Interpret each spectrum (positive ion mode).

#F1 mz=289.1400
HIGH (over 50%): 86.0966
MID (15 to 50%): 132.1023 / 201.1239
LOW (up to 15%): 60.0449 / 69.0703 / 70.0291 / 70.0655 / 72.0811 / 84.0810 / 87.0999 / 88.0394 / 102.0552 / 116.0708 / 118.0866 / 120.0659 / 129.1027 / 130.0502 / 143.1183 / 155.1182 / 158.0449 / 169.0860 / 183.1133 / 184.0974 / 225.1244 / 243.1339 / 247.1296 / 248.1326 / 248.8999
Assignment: Ion C12H21N2O6+, likely [M+H]+ of C12H20N2O6; structure open. Class: Carboxylic acids and derivatives. (p = 0.98). RT 2.1 min.
Assigned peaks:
  247.1296: C10H19N2O5+ loss of C2H2O
  243.1339: C11H19N2O4+ loss of CH2O2
  201.1239: C9H17N2O3+ loss of C3H4O3
  158.0449: C6H8NO4+ loss of C6H13NO2
  155.1182: C8H15N2O+ loss of C4H6O5
  132.1023: C6H14NO2+ loss of C6H7NO4
  130.0502: C5H8NO3+ loss of C7H13NO3
  129.1027: C6H13N2O+ loss of C6H8O5
  88.0394: C3H6NO2+
  86.0966: C5H12N+
  84.0810: C5H10N+
  72.0811: C4H10N+
  70.0655: C4H8N+
  70.0291: C3H4NO+

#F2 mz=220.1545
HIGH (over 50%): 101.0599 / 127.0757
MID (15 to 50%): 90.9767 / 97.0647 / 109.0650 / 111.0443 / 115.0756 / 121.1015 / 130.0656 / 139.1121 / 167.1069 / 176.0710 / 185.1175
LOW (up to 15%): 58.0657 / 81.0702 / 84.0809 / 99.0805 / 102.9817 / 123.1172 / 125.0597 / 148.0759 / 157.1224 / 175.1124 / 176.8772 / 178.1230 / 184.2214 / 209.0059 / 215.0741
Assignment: Ion C10H22NO4+, likely [M+NH4]+ of C10H18O4; structure open. (p = 0.96). RT 2.2 min.
Assigned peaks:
  185.1175: C10H17O3+ loss of H2O + NH3
  167.1069: C10H15O2+ loss of 2 H2O + NH3
  157.1224: C9H17O2+ loss of CH5NO2
  139.1121: C9H15O+ loss of CH7NO3
  127.0757: C7H11O2+ loss of C3H11NO2
  125.0597: C7H9O2+ loss of C3H13NO2
  123.1172: C9H15+ loss of CH7NO4
  121.1015: C9H13+ loss of CH9NO4
  115.0756: C6H11O2+ loss of C4H11NO2
  111.0443: C6H7O2+ loss of C4H15NO2
  109.0650: C7H9O+ loss of C3H13NO3
  101.0599: C5H9O2+ loss of C5H13NO2
  99.0805: C6H11O+ loss of C4H11NO3
  97.0647: C6H9O+ loss of C4H13NO3
  81.0702: C6H9+ loss of C4H13NO4

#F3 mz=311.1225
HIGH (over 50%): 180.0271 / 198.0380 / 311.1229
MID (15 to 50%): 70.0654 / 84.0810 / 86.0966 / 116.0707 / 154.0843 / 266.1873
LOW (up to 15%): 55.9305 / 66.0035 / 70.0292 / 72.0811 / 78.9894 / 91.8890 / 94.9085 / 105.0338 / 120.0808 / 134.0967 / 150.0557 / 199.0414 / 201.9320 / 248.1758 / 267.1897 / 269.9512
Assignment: Ion C12H20N2NaO6+, likely [M+Na]+ of C12H20N2O6; structure open. Class: Carboxylic acids and derivatives. (p = 0.95). RT 2.2 min.
Assigned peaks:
  311.1229: precursor
  198.0380: C6H9NNaO5+ loss of C6H11NO
  180.0271: C6H7NNaO4+ loss of C6H13NO2
  154.0843: C6H13NNaO2+ loss of C6H7NO4
  150.0557: C8H8NO2+ loss of C4H12NNaO4
  134.0967: C9H12N+ loss of C3H8NNaO6
  120.0808: C8H10N+ loss of C4H10NNaO6
  116.0707: C5H10NO2+ loss of C7H10NNaO4
  105.0338: C7H5O+
  86.0966: C5H12N+
  84.0810: C5H10N+
  72.0811: C4H10N+
  70.0654: C4H8N+
  70.0292: C3H4NO+

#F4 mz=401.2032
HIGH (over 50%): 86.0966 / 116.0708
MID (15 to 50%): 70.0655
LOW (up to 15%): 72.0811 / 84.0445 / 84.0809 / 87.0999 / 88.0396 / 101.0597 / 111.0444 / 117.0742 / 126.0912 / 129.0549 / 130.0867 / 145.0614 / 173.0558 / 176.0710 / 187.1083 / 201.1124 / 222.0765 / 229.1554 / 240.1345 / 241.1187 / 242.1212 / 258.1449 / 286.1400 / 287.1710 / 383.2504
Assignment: Ion C17H29N4O7+, likely [M+H]+ of C17H28N4O7; structure open. (p = 0.98). RT 2.2 min.
Assigned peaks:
  286.1400: C12H20N3O5+ loss of C5H9NO2
  258.1449: C11H20N3O4+ loss of C6H9NO3
  241.1187: C11H17N2O4+ loss of C6H12N2O3
  222.0765: C11H12NO4+ loss of C6H17N3O3
  176.0710: C10H10NO2+
  173.0558: C6H9N2O4+
  116.0708: C5H10NO2+
  86.0966: C5H12N+
  84.0809: C5H10N+
  72.0811: C4H10N+
  70.0655: C4H8N+

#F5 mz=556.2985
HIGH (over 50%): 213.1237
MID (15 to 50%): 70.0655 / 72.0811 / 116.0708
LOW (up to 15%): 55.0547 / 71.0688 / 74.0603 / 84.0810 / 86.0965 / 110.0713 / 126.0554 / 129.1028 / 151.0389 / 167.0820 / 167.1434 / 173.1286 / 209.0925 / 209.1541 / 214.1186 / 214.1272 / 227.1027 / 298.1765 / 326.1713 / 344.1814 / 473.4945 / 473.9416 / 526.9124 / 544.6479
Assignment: Ion C25H42N5O9+, likely [M+H]+ of C25H41N5O9; structure open. Class: Polypeptides. (p = 0.99). RT 2.2 min.
Assigned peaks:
  326.1713: C15H24N3O5+
  227.1027: C10H15N2O4+
  213.1237: C10H17N2O3+
  209.0925: C10H13N2O3+
  116.0708: C5H10NO2+
  86.0965: C5H12N+
  74.0603: C3H8NO+
  72.0811: C4H10N+
  70.0655: C4H8N+
Possible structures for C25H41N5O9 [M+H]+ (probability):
  CC(=O)NC(C(=O)NC(C(=O)NC(C(=O)N1CCCC1C(=O)N1CCCC1C(=O)O)C(C)C)C(C)O)C(C)O (in silico) (20%)
  other (80%)

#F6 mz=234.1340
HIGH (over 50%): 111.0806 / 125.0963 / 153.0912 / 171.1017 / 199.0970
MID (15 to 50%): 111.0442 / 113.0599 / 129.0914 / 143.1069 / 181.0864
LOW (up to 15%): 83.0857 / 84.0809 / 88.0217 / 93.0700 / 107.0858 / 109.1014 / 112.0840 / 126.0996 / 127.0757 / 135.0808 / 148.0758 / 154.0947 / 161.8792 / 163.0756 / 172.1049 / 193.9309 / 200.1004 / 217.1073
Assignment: The ion is C10H20NO5+. (p = 1.00). RT 2.2 min.
Assigned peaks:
  217.1073: C10H17O5+ loss of NH3
  199.0970: C10H15O4+ loss of H2O + NH3
  181.0864: C10H13O3+ loss of 2 H2O + NH3
  171.1017: C9H15O3+ loss of CH5NO2
  163.0756: C10H11O2+ loss of H9NO3
  153.0912: C9H13O2+ loss of CH7NO3
  143.1069: C8H15O2+ loss of C2H5NO3
  135.0808: C9H11O+ loss of CH9NO4
  129.0914: C7H13O2+ loss of C3H7NO3
  127.0757: C7H11O2+ loss of C3H9NO3
  125.0963: C8H13O+ loss of C2H7NO4
  113.0599: C6H9O2+ loss of C4H11NO3
  111.0806: C7H11O+ loss of C3H9NO4
  111.0442: C6H7O2+ loss of C4H13NO3
  109.1014: C8H13+ loss of C2H7NO5
  107.0858: C8H11+ loss of C2H9NO5
  93.0700: C7H9+ loss of C3H11NO5
  83.0857: C6H11+ loss of C4H9NO5

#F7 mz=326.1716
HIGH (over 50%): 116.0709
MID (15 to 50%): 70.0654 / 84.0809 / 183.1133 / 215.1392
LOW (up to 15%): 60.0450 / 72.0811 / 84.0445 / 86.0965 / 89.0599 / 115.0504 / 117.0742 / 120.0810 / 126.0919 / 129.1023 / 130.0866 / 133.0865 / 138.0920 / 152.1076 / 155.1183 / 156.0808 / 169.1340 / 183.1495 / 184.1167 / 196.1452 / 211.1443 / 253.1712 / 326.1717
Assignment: The ion is C15H24N3O5+. Class: Carboxylic acids and derivatives. (p = 0.97). RT 2.3 min.
Assigned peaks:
  326.1717: precursor
  215.1392: C10H19N2O3+ loss of C5H5NO2
  183.1495: C10H19N2O+ loss of C5H5NO4
  183.1133: C9H15N2O2+ loss of C6H9NO3
  156.0808: C11H10N+ loss of C4H14N2O5
  155.1183: C8H15N2O+ loss of C7H9NO4
  130.0866: C6H12NO2+ loss of C9H12N2O3
  116.0709: C5H10NO2+
  115.0504: C4H7N2O2+
  89.0599: C4H9O2+
  86.0965: C5H12N+
  84.0809: C5H10N+
  84.0445: C4H6NO+
  72.0811: C4H10N+
  70.0654: C4H8N+
Possible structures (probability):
  Glu-Val-Pro, CC(C)C(NC(=O)C(N)CCC(=O)O)C(=O)N1CCCC1C(=O)O as [M+H-H2O]+ (10%)
  CC(C)C(NC(=O)C1CCC(=O)N1)C(=O)N1CCCC1C(=O)O as [M+H]+ (in silico) (7%)
  other (83%)

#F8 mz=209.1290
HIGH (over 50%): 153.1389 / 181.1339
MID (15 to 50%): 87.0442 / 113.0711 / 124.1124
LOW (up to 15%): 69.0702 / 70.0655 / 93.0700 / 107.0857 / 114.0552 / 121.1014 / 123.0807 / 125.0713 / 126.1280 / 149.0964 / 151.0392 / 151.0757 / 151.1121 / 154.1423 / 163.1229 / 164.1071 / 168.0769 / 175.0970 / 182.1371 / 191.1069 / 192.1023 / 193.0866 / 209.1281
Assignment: Best ion formula, uncertain: C11H17N2O2+. (p = 0.83). RT 2.3 min.
Assigned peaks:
  209.1281: precursor
  192.1023: C11H14NO2+ loss of NH3
  181.1339: C10H17N2O+ loss of CO
  164.1071: C10H14NO+ loss of CH3NO
  163.1229: C10H15N2+ loss of CH2O2
  153.1389: C9H17N2+ loss of C2O2
  151.1121: C10H15O+ loss of CH2N2O
  151.0757: C9H11O2+ loss of C2H6N2
  149.0964: C10H13O+ loss of CH4N2O
  126.1280: C8H16N+ loss of C3HNO2
  125.0713: C6H9N2O+ loss of C5H8O
  124.1124: C8H14N+ loss of C3H3NO2
  123.0807: C8H11O+ loss of C3H6N2O
  121.1014: C9H13+ loss of C2H4N2O2
  114.0552: C5H8NO2+ loss of C6H9N
  113.0711: C5H9N2O+ loss of C6H8O
  107.0857: C8H11+ loss of C3H6N2O2
  93.0700: C7H9+ loss of C4H8N2O2
  87.0442: C4H7O2+ loss of C7H10N2
  70.0655: C4H8N+ loss of C7H9NO2
  69.0702: C5H9+ loss of C6H8N2O2

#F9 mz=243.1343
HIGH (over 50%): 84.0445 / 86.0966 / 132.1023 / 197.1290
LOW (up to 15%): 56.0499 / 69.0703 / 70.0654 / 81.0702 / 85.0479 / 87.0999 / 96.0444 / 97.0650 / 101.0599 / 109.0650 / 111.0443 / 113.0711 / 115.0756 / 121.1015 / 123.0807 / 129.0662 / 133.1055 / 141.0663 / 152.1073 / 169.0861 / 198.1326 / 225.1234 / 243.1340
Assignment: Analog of Pyroglutamylvaline (CC(C)C(NC(=O)C1CCC(=O)N1)C(=O)O); mass difference +14.0157, +CH2. Likely C11H18N2O4, observed as [M+H]+. Likely change: one more CH2 (methylated form or homolog). The link is tentative. RT 2.3 min.
Assigned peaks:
  243.1340: precursor
  225.1234: C11H17N2O3+ loss of H2O
  197.1290: C10H17N2O2+ loss of CH2O2
  152.1073: C9H14NO+ loss of C2H5NO3
  132.1023: C6H14NO2+ loss of C5H5NO2
  129.0662: C5H9N2O2+ loss of C6H10O2
  86.0966: C5H12N+ loss of C6H7NO4
  84.0445: C4H6NO+ loss of C7H13NO3
  70.0654: C4H8N+ loss of C7H11NO4
  69.0703: C5H9+ loss of C6H10N2O4
  56.0499: C3H6N+ loss of C8H13NO4

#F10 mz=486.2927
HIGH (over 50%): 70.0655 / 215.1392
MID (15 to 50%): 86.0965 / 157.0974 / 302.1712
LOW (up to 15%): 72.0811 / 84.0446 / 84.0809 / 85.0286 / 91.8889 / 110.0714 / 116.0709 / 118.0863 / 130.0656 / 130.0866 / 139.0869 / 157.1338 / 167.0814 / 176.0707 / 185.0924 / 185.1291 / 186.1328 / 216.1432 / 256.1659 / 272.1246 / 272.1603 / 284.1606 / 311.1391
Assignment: Ion C22H40N5O7+, likely [M+H]+ of C22H39N5O7; structure open. Class: Polypeptides. (p = 0.98). RT 2.3 min.
Assigned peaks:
  302.1712: C13H24N3O5+ loss of C9H16N2O2
  284.1606: C13H22N3O4+
  215.1392: C10H19N2O3+
  185.1291: C9H17N2O2+
  185.0924: C8H13N2O3+
  157.1338: C8H17N2O+
  157.0974: C7H13N2O2+
  130.0656: C9H8N+
  116.0709: C5H10NO2+
  86.0965: C5H12N+
  85.0286: C4H5O2+
  84.0809: C5H10N+
  84.0446: C4H6NO+
  72.0811: C4H10N+
  70.0655: C4H8N+
Possible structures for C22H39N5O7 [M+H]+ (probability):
  CC(C)CC(NC(=O)C(C)N)C(=O)NC(CO)C(=O)N1CCCC1C(=O)NC(C(=O)O)C(C)C (in silico) (6%)
  CC(C)CC(N)C(=O)NC(C)C(=O)NC(CO)C(=O)N1CCCC1C(=O)NC(C(=O)O)C(C)C (in silico) (6%)
  other (88%)

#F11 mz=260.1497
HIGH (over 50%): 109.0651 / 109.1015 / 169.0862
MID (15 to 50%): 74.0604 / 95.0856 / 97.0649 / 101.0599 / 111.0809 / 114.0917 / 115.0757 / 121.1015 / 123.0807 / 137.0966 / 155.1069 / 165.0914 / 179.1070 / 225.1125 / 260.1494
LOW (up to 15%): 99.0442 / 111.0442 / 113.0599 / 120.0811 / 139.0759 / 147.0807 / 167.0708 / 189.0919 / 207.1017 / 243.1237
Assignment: The ion is C12H22NO5+. (p = 1.00). RT 2.4 min.
Assigned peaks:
  260.1494: precursor
  243.1237: C12H19O5+ loss of NH3
  225.1125: C12H17O4+ loss of H2O + NH3
  207.1017: C12H15O3+ loss of 2 H2O + NH3
  189.0919: C12H13O2+ loss of H9NO3
  179.1070: C11H15O2+ loss of CH7NO3
  169.0862: C9H13O3+ loss of C3H9NO2
  167.0708: C9H11O3+ loss of C3H11NO2
  165.0914: C10H13O2+ loss of C2H9NO3
  155.1069: C9H15O2+ loss of C3H7NO3
  147.0807: C10H11O+ loss of C2H11NO4
  139.0759: C8H11O2+ loss of C4H11NO3
  137.0966: C9H13O+ loss of C3H9NO4
  123.0807: C8H11O+ loss of C4H11NO4
  121.1015: C9H13+ loss of C3H9NO5
  115.0757: C6H11O2+ loss of C6H11NO3
  113.0599: C6H9O2+ loss of C6H13NO3
  111.0809: C7H11O+ loss of C5H11NO4
  111.0442: C6H7O2+ loss of C6H15NO3
  109.1015: C8H13+ loss of C4H9NO5
  109.0651: C7H9O+ loss of C5H13NO4
  101.0599: C5H9O2+ loss of C7H13NO3
  99.0442: C5H7O2+ loss of C7H15NO3
  97.0649: C6H9O+ loss of C6H13NO4
  95.0856: C7H11+ loss of C5H11NO5

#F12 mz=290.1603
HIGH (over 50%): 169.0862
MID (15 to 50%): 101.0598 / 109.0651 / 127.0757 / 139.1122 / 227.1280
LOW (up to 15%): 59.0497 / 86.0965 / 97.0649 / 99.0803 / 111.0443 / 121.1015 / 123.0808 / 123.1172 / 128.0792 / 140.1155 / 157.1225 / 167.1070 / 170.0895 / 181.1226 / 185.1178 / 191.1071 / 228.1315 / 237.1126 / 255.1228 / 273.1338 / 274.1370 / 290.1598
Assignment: The ion is C13H24NO6+. (p = 0.99). RT 2.4 min.
Assigned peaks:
  290.1598: precursor
  273.1338: C13H21O6+ loss of NH3
  227.1280: C12H19O4+ loss of CH5NO2
  185.1178: C10H17O3+ loss of C3H7NO3
  169.0862: C9H13O3+ loss of C4H11NO3
  167.1070: C10H15O2+ loss of C3H9NO4
  157.1225: C9H17O2+ loss of C4H7NO4
  139.1122: C9H15O+ loss of C4H9NO5
  127.0757: C7H11O2+ loss of C6H13NO4
  123.1172: C9H15+ loss of C4H9NO6
  123.0808: C8H11O+ loss of C5H13NO5
  121.1015: C9H13+ loss of C4H11NO6
  111.0443: C6H7O2+ loss of C7H17NO4
  109.0651: C7H9O+ loss of C6H15NO5
  101.0598: C5H9O2+ loss of C8H15NO4

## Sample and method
Source: Mus musculus
MS platform: Q Exactive
Treatment: mono-colonized with Bacteroides salanitronis
Material: feces
Project: Mono-Colonized GF Reporter Mice
Repository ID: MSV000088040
